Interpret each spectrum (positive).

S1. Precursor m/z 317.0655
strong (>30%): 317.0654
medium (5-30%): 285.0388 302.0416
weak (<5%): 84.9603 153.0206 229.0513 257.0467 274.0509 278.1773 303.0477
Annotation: Composition C16H13O7+; not identified further. Retention time: 3.8 min.
Fragment ions: 285.0388: C15H9O6+ loss of CH4O | 302.0416: C15H10O7+• | 317.0654: C16H13O7+ (precursor)

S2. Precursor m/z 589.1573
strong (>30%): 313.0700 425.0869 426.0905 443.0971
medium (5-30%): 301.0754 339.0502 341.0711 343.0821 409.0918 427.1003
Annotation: Ion formula probably C28H29O14+. Retention time: 3.3 min.
Fragment ions: 301.0754: C9H17O11+ | 313.0700: C17H13O6+ | 339.0502: C18H11O7+ | 341.0711: C11H17O12+ | 343.0821: C18H15O7+ | 409.0918: C22H17O8+ | 425.0869: C22H17O9+ | 443.0971: C22H19O10+

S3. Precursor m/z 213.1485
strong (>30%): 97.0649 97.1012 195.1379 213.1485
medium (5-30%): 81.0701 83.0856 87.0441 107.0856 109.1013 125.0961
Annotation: Composition C12H21O3+; not identified further. Retention time: 2.9 min.
Fragment ions: 81.0701: C6H9+ | 83.0856: C6H11+ | 87.0441: C4H7O2+ | 97.0649: C6H9O+ | 97.1012: C7H13+ | 107.0856: C8H11+ | 109.1013: C8H13+ | 125.0961: C8H13O+ loss of C4H8O2 | 195.1379: C12H19O2+ loss of H2O | 213.1485: C12H21O3+ (precursor)

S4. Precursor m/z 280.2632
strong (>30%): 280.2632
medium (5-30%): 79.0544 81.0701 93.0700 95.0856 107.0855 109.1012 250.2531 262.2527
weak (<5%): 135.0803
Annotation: Composition C18H34NO+; not identified further. Retention time: 4.9 min.
Fragment ions: 79.0544: C6H7+ | 81.0701: C6H9+ | 93.0700: C7H9+ | 95.0856: C7H11+ | 107.0855: C8H11+ | 109.1012: C8H13+ | 135.0803: C9H11O+ | 250.2531: C17H32N+ loss of CH2O | 262.2527: C18H32N+ loss of H2O | 280.2632: C18H34NO+ (precursor)

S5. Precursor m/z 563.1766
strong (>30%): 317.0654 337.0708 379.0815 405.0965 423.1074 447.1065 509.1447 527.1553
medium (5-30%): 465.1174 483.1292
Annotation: Likely formula C27H30O13 ([M+H]+, ion C27H31O13+). Retention time: 2.9 min.
Fragment ions: 317.0654: C16H13O7+ | 337.0708: C19H13O6+ | 447.1065: C25H19O8+ | 465.1174: C25H21O9+ loss of C2H10O4 | 483.1292: C25H23O10+ loss of C2H8O3 | 509.1447: C27H25O10+ loss of 3 H2O | 527.1553: C27H27O11+ loss of 2 H2O

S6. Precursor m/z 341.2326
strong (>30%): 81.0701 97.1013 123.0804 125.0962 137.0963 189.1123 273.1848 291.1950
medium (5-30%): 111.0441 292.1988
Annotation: Composition C19H33O5+; not identified further. Retention time: 4.4 min.
Fragment ions: 81.0701: C6H9+ | 97.1013: C7H13+ | 111.0441: C6H7O2+ | 123.0804: C8H11O+ | 125.0962: C8H13O+ | 137.0963: C9H13O+ | 189.1123: C9H17O4+ | 273.1848: C18H25O2+ loss of CH8O3 | 291.1950: C18H27O3+ loss of CH6O2

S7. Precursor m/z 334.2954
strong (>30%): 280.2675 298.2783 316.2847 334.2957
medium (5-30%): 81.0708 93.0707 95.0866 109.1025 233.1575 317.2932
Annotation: Composition C18H40NO4+; not identified further. Another ion of the same compound would help confirm this. Retention time: 4.1 min.
Fragment ions: 81.0708: C6H9+ | 93.0707: C7H9+ | 95.0866: C7H11+ | 316.2847: C18H38NO3+ loss of H2O | 334.2957: C18H40NO4+ (precursor)

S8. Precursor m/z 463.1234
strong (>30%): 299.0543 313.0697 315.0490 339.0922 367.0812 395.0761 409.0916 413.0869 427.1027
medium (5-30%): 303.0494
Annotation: Composition C22H23O11+; not identified further. Retention time: 3.0 min.
Fragment ions: 299.0543: C16H11O6+ | 303.0494: C15H11O7+ | 313.0697: C17H13O6+ | 315.0490: C16H11O7+ | 367.0812: C20H15O7+ loss of C2H8O4 | 395.0761: C21H15O8+ loss of CH8O3 | 409.0916: C22H17O8+ loss of 3 H2O | 413.0869: C21H17O9+ loss of CH6O2 | 427.1027: C22H19O9+ loss of 2 H2O

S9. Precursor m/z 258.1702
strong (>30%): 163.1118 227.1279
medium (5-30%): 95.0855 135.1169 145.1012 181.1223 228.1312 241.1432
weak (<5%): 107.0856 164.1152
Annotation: Likely formula C13H20O4 ([M+NH4]+, ion C13H24NO4+). Retention time: 4.3 min.
Fragment ions: 95.0855: C7H11+ | 107.0856: C8H11+ | 135.1169: C10H15+ | 145.1012: C11H13+ | 163.1118: C11H15O+ loss of C2H9NO3 | 181.1223: C11H17O2+ loss of C2H7NO2 | 227.1279: C12H19O4+ loss of CH5N | 241.1432: C13H21O4+ loss of NH3

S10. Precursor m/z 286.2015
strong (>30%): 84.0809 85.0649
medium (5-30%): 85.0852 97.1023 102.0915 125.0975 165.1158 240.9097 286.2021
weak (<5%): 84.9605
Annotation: Composition C15H28NO4+; not identified further. Retention time: 3.4 min.
Fragment ions: 84.0809: C5H10N+ | 85.0649: C5H9O+ | 102.0915: C5H12NO+ | 286.2021: C15H28NO4+ (precursor)

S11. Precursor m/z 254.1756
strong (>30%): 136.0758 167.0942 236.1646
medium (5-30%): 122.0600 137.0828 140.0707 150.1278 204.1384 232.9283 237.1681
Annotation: Likely formula C14H23NO3 ([M+H]+, ion C14H24NO3+). Retention time: 3.4 min.
Fragment ions: 122.0600: C7H8NO+ | 136.0758: C8H10NO+ | 140.0707: C7H10NO2+ | 150.1278: C10H16N+ | 167.0942: C9H13NO2+• | 204.1384: C13H18NO+ loss of CH6O2 | 236.1646: C14H22NO2+ loss of H2O

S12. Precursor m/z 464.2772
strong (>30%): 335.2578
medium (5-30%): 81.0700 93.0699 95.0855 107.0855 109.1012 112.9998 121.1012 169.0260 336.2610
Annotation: Likely formula C22H39O7P ([M+NH4]+, ion C22H43NO7P+). Likely class: Glycerophospholipids. Retention time: 5.1 min.
Ranked candidates for C22H39O7P [M+NH4]+: CCC=CCC=CCC=CCCCCCCCC(=O)OCC(O)COP(=O)(O)OC (in silico) (0.16) | CCC=CCC=CCC=CCCCCCCCC(=O)OC(CO)COP(=O)(O)OC (in silico) (0.03) | not listed (0.81)
Fragment ions: 81.0700: C6H9+ | 93.0699: C7H9+ | 95.0855: C7H11+ | 107.0855: C8H11+ | 109.1012: C8H13+ | 112.9998: CH6O4P+ | 121.1012: C9H13+ | 169.0260: C4H10O5P+ | 335.2578: C21H35O3+

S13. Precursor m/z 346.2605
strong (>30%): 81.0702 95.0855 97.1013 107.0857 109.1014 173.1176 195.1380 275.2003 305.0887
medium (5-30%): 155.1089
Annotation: Composition C18H36NO5+; not identified further. Likely class: Fatty Acyls. Retention time: 3.6 min.
Fragment ions: 81.0702: C6H9+ | 95.0855: C7H11+ | 97.1013: C7H13+ | 107.0857: C8H11+ | 109.1014: C8H13+ | 173.1176: C9H17O3+ | 275.2003: C18H27O2+ loss of H9NO3

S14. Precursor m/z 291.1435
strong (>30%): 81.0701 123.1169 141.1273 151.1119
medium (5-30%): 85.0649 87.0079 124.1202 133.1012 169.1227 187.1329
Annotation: Likely formula C13H22O7 ([M+H]+, ion C13H23O7+). Retention time: 2.9 min.
Fragment ions: 81.0701: C6H9+ | 85.0649: C5H9O+ | 87.0079: C3H3O3+ | 123.1169: C9H15+ | 133.1012: C10H13+ | 141.1273: C9H17O+ | 151.1119: C10H15O+ | 169.1227: C10H17O2+ | 187.1329: C10H19O3+

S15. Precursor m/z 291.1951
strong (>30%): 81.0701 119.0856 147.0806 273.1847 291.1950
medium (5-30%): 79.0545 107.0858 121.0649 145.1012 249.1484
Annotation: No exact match. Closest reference: FA 18:2;O3 ([M+H-2H2O]+ 293.2111), shifted by -2.0157 (-H2). Ion formula C18H27O3+. The scaffold is a hypothesis. Retention time: 4.4 min.
Fragment ions: 79.0545: C6H7+ | 81.0701: C6H9+ | 107.0858: C8H11+ | 119.0856: C9H11+ | 121.0649: C8H9O+ | 145.1012: C11H13+ | 147.0806: C10H11O+ | 273.1847: C18H25O2+ loss of H2O | 291.1950: C18H27O3+ (precursor)

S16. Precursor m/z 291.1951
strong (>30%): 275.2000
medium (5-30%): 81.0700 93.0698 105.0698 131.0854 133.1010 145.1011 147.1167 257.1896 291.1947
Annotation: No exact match. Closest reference: FA 18:2;O3 ([M+H-2H2O]+ 293.2111), shifted by -2.0157 (-H2). Ion formula C18H27O3+. Treat the relationship as a lead only. Retention time: 5.0 min.
Fragment ions: 81.0700: C6H9+ | 93.0698: C7H9+ | 105.0698: C8H9+ | 131.0854: C10H11+ | 133.1010: C10H13+ | 145.1011: C11H13+ | 147.1167: C11H15+ | 291.1947: C18H27O3+ (precursor)

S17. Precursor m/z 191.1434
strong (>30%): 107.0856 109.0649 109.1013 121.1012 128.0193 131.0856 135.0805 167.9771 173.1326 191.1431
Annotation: Composition C13H19O+; not identified further. Retention time: 3.2 min.
Ranked candidates for C13H18O [M+H]+: 4-(2,6,6-trimethylcyclohex-2-en-1-ylidene)but-3-en-2-one, CC(=O)C=C=C1C(C)=CCCC1(C)C (0.36) | 4-[(E)-but-2-enylidene]-3,5,5-trimethylcyclohex-2-en-1-one, CC=CC=C1C(C)=CC(=O)CC1(C)C (0.07) | 4,8,8a-trimethyl-1,4a,5,6-tetrahydronaphthalen-2-one, CC1=CC(=O)CC2(C)C(C)=CCCC12 (0.04) | not listed (0.53)
Fragment ions: 107.0856: C8H11+ loss of C5H8O | 109.0649: C7H9O+ loss of C6H10 | 109.1013: C8H13+ loss of C5H6O | 121.1012: C9H13+ loss of C4H6O | 131.0856: C10H11+ loss of C3H8O | 135.0805: C9H11O+ loss of C4H8 | 173.1326: C13H17+ loss of H2O | 191.1431: C13H19O+ (precursor)

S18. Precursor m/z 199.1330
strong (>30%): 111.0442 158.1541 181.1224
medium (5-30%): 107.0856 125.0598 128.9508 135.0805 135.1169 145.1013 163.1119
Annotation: Likely formula C11H18O3 ([M+H]+, ion C11H19O3+). Retention time: 4.0 min.
Fragment ions: 107.0856: C8H11+ loss of C3H8O3 | 111.0442: C6H7O2+ loss of C5H12O | 125.0598: C7H9O2+ loss of C4H10O | 135.0805: C9H11O+ loss of C2H8O2 | 135.1169: C10H15+ loss of CH2O2 + H2O | 145.1013: C11H13+ loss of 3 H2O | 163.1119: C11H15O+ loss of 2 H2O | 181.1224: C11H17O2+ loss of H2O

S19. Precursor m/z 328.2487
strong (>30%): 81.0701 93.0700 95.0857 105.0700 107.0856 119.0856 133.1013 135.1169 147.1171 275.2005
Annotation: Likely formula C18H30O4 ([M+NH4]+, ion C18H34NO4+). Retention time: 4.7 min.
Fragment ions: 81.0701: C6H9+ | 93.0700: C7H9+ | 95.0857: C7H11+ | 105.0700: C8H9+ | 107.0856: C8H11+ | 119.0856: C9H11+ | 133.1013: C10H13+ | 135.1169: C10H15+ | 147.1171: C11H15+ | 275.2005: C18H27O2+ loss of 2 H2O + NH3

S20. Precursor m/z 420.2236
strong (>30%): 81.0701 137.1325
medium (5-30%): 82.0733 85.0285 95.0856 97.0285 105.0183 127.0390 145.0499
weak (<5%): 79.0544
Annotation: Likely formula C19H30O9 ([M+NH4]+, ion C19H34NO9+). Retention time: 3.6 min.
Ranked candidates for C19H30O9 [M+NH4]+: C=CC(C)(CCC=C(C)C)OC1OC(COC(=O)CC(=O)O)C(O)C(O)C1O (0.44) | CC(C)=CCCC(C)=CCOC1OC(COC(=O)CC(=O)O)C(O)C(O)C1O (0.33) | not listed (0.23)
Fragment ions: 79.0544: C6H7+ | 81.0701: C6H9+ | 85.0285: C4H5O2+ | 95.0856: C7H11+ | 97.0285: C5H5O2+ | 105.0183: C3H5O4+ | 127.0390: C6H7O3+ | 137.1325: C10H17+ | 145.0499: C6H9O4+

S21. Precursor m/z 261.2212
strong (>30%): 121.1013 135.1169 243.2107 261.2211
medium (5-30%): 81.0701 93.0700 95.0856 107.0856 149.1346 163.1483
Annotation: Composition C18H29O+; not identified further. Likely class: Fatty Acyls. Retention time: 5.1 min.
Fragment ions: 81.0701: C6H9+ | 93.0700: C7H9+ | 95.0856: C7H11+ | 107.0856: C8H11+ | 121.1013: C9H13+ | 135.1169: C10H15+ | 163.1483: C12H19+ loss of C6H10O | 243.2107: C18H27+ loss of H2O | 261.2211: C18H29O+ (precursor)

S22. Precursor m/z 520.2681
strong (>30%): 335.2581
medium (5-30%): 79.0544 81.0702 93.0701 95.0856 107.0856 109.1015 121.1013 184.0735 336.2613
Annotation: Composition C24H43NO9P+; not identified further. Likely class: Glycerophospholipids. Retention time: 4.8 min.
Fragment ions: 79.0544: C6H7+ | 81.0702: C6H9+ | 93.0701: C7H9+ | 95.0856: C7H11+ | 107.0856: C8H11+ | 109.1015: C8H13+ | 121.1013: C9H13+ | 184.0735: C5H15NO4P+ | 335.2581: C21H35O3+

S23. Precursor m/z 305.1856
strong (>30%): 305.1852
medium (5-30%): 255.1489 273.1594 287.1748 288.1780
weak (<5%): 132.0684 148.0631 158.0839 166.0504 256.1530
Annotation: Ion formula probably C17H25N2O3+. Retention time: 3.0 min.
Fragment ions: 166.0504: C8H8NO3+ | 255.1489: C16H19N2O+ loss of CH6O2 | 273.1594: C16H21N2O2+ loss of CH4O | 287.1748: C17H23N2O2+ loss of H2O | 305.1852: C17H25N2O3+ (precursor)

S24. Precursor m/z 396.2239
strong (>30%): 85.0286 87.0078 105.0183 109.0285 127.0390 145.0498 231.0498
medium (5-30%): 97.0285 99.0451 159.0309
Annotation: Likely formula C17H30O9 ([M+NH4]+, ion C17H34NO9+). Likely class: Fatty Acyls. Retention time: 3.6 min.
Ranked candidates for C17H30O9 [M+NH4]+: CCCCCCCCOC1OC(COC(=O)CC(=O)O)C(O)C(O)C1O (in silico) (0.17) | not listed (0.83)
Fragment ions: 85.0286: C4H5O2+ | 87.0078: C3H3O3+ | 97.0285: C5H5O2+ | 105.0183: C3H5O4+ | 109.0285: C6H5O2+ | 127.0390: C6H7O3+ | 145.0498: C6H9O4+ | 159.0309: C9H5NO2+•

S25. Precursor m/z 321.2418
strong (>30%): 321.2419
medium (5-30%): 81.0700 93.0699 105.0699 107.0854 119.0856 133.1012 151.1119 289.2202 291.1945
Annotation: Composition C20H33O3+; not identified further. Retention time: 4.8 min.
Fragment ions: 81.0700: C6H9+ | 93.0699: C7H9+ | 105.0699: C8H9+ | 107.0854: C8H11+ | 119.0856: C9H11+ | 133.1012: C10H13+ | 151.1119: C10H15O+ | 291.1945: C18H27O3+ loss of C2H6 | 321.2419: C20H33O3+ (precursor)

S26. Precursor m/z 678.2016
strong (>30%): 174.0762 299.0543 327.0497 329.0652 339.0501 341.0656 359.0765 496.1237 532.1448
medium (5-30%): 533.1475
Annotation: Likely formula C31H35NO16 ([M+H]+, ion C31H36NO16+). Retention time: 2.9 min.
Fragment ions: 174.0762: C7H12NO4+ | 299.0543: C16H11O6+ | 327.0497: C17H11O7+ | 329.0652: C17H13O7+ | 339.0501: C18H11O7+ | 341.0656: C18H13O7+ | 359.0765: C18H15O8+ | 496.1237: C25H22NO10+ | 532.1448: C25H26NO12+

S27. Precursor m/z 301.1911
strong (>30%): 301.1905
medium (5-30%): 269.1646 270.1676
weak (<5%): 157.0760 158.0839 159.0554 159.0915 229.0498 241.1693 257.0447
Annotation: Ion formula probably C18H25N2O2+. Retention time: 3.5 min.
Fragment ions: 157.0760: C10H9N2+ | 158.0839: C10H10N2+• | 159.0554: C9H7N2O+ | 269.1646: C17H21N2O+ loss of CH4O | 301.1905: C18H25N2O2+ (precursor)

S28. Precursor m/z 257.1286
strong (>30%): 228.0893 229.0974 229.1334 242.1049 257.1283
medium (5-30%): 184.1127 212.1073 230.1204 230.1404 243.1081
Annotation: Composition C15H17N2O2+; not identified further. Retention time: 3.7 min.
Fragment ions: 184.1127: C13H14N+ loss of C2H3NO2 | 212.1073: C14H14NO+ loss of CH3NO | 228.0893: C13H12N2O2+• | 229.0974: C13H13N2O2+ loss of C2H4 | 229.1334: C14H17N2O+ loss of CO | 242.1049: C14H14N2O2+• | 257.1283: C15H17N2O2+ (precursor)

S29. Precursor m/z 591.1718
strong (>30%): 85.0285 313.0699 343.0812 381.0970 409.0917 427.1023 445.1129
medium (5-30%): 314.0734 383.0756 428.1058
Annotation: Level 3: related to the [M+H]+ ion of Cassiaoccidentalin A, CC1OC(c2c(O)cc3oc(-c4ccc(O)cc4)cc(=O)c3c2O)C(OC2OC(C)C(O)C(O)C2O)C(=O)C1O, with +CH2O (+30.0106 Da). Ion C28H31O14+, neutral C28H30O14. Treat the relationship as a lead only. Retention time: 3.0 min.
Fragment ions: 85.0285: C4H5O2+ | 313.0699: C17H13O6+ | 343.0812: C18H15O7+ | 381.0970: C21H17O7+ | 383.0756: C20H15O8+ | 409.0917: C22H17O8+ | 427.1023: C22H19O9+ | 445.1129: C22H21O10+

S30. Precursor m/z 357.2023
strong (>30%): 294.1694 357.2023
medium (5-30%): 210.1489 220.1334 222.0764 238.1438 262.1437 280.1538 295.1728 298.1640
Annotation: Ion formula probably C17H29N2O6+. Retention time: 3.0 min.
Fragment ions: 210.1489: C12H20NO2+ | 220.1334: C13H18NO2+ | 238.1438: C13H20NO3+ | 262.1437: C15H20NO3+ loss of C2H9NO3 | 280.1538: C15H22NO4+ loss of C2H7NO2 | 294.1694: C16H24NO4+ loss of CH5NO2 | 298.1640: C15H24NO5+ loss of C2H5NO | 357.2023: C17H29N2O6+ (precursor)

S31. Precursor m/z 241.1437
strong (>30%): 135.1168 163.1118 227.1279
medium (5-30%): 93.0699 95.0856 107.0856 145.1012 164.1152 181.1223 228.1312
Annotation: Likely formula C13H20O4 ([M+H]+, ion C13H21O4+). Retention time: 4.2 min.
Fragment ions: 93.0699: C7H9+ | 95.0856: C7H11+ | 107.0856: C8H11+ | 135.1168: C10H15+ | 145.1012: C11H13+ loss of C2H8O4 | 163.1118: C11H15O+ loss of C2H6O3 | 181.1223: C11H17O2+ loss of C2H4O2 | 227.1279: C12H19O4+ loss of CH2

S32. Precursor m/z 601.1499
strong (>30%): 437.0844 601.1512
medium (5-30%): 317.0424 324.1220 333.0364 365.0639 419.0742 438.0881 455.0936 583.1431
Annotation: [M+Na]+ of C27H30O14. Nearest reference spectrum isovitexin 2''-O-rhamnoside, CC1OC(OC2C(c3c(O)cc4oc(-c5ccc(O)cc5)cc(=O)c4c3O)OC(CO)C(O)C2O)C(O)C(O)C1O; the fit is partial, so an isomer is as likely. (Phenylpropanoids and polyketides / Flavonoids). Retention time: 2.9 min.
Fragment ions: 365.0639: C18H14NaO7+ | 419.0742: C21H16NaO8+ | 437.0844: C21H18NaO9+ | 455.0936: C21H20NaO10+ | 583.1431: C27H28NaO13+ loss of H2O | 601.1512: C27H30NaO14+ (precursor)

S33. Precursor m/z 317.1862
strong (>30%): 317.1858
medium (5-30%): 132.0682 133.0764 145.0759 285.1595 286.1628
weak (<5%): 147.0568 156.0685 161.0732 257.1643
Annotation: Likely formula C18H24N2O3 ([M+H]+, ion C18H25N2O3+). Retention time: 3.4 min.
Ranked candidates for C18H24N2O3 [M+H]+: Amquinate, CCCc1cc2c(O)c(C(=O)OC)cnc2cc1N(CC)CC (0.46) | not listed (0.54)
Fragment ions: 132.0682: C8H8N2+• | 133.0764: C8H9N2+ | 145.0759: C9H9N2+ | 156.0685: C10H8N2+• | 257.1643: C16H21N2O+ loss of C2H4O2 | 285.1595: C17H21N2O2+ loss of CH4O | 317.1858: C18H25N2O3+ (precursor)

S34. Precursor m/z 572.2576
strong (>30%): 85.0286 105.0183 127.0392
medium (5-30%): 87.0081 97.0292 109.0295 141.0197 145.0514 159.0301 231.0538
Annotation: Composition C23H42NO15+; not identified further. Retention time: 3.1 min.
Fragment ions: 85.0286: C4H5O2+ | 87.0081: C3H3O3+ | 97.0292: C5H5O2+ | 105.0183: C3H5O4+ | 109.0295: C6H5O2+ | 127.0392: C6H7O3+ | 231.0538: C12H9NO4+•

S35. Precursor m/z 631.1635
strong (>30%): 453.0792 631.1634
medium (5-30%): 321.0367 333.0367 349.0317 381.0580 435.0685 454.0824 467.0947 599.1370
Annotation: Likely formula C28H32O15 ([M+Na]+, ion C28H32NaO15+). Retention time: 3.0 min.
Fragment ions: 321.0367: C16H10NaO6+ | 333.0367: C17H10NaO6+ | 349.0317: C17H10NaO7+ | 381.0580: C18H14NaO8+ | 435.0685: C21H16NaO9+ | 453.0792: C21H18NaO10+ | 467.0947: C22H20NaO10+ | 599.1370: C27H28NaO14+ loss of CH4O | 631.1634: C28H32NaO15+ (precursor)

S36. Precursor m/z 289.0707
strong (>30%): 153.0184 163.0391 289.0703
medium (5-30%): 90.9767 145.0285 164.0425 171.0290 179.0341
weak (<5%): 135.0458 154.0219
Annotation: C15H12O6, seen as [M+H]+. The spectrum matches Eriodictyol, O=C1CC(c2ccc(O)c(O)c2)Oc2cc(O)cc(O)c21 (MSI level 2). Ambiguous: 3-(3,4-Dihydroxyphenyl)-1-(2,4,6-trihydroxyphenyl)prop-2-en-1-one (O=C(C=Cc1ccc(O)c(O)c1)c1c(O)cc(O)cc1O) fits too. Class: Phenylpropanoids and polyketides / Flavonoids. Retention time: 3.2 min.
Fragment ions: 145.0285: C9H5O2+ | 153.0184: C7H5O4+ | 163.0391: C9H7O3+ | 171.0290: C7H7O5+ | 179.0341: C9H7O4+ | 289.0703: C15H13O6+ (precursor)

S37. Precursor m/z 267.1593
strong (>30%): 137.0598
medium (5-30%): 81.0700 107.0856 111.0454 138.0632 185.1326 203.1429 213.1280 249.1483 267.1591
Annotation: Composition C15H23O4+; not identified further. Retention time: 4.5 min.
Fragment ions: 81.0700: C6H9+ | 107.0856: C8H11+ | 137.0598: C8H9O2+ | 185.1326: C14H17+ loss of CH6O4 | 203.1429: C14H19O+ loss of CH2O2 + H2O | 213.1280: C15H17O+ loss of 3 H2O | 249.1483: C15H21O3+ loss of H2O | 267.1591: C15H23O4+ (precursor)

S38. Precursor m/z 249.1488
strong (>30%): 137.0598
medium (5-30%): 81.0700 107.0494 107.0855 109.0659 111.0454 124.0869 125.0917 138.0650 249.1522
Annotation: Composition C15H21O3+; not identified further. May be an in-source fragment. Retention time: 4.5 min.
Fragment ions: 81.0700: C6H9+ | 107.0494: C7H7O+ | 107.0855: C8H11+ | 137.0598: C8H9O2+

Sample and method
Organism: Zea mays
Acquired on: Q-Exactive
Study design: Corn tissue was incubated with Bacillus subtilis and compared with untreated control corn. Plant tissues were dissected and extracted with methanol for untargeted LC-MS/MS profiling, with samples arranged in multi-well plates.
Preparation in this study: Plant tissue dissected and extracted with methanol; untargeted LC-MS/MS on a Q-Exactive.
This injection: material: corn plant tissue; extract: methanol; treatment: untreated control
Data set: Corn-Bacillus Interaction V
MassIVE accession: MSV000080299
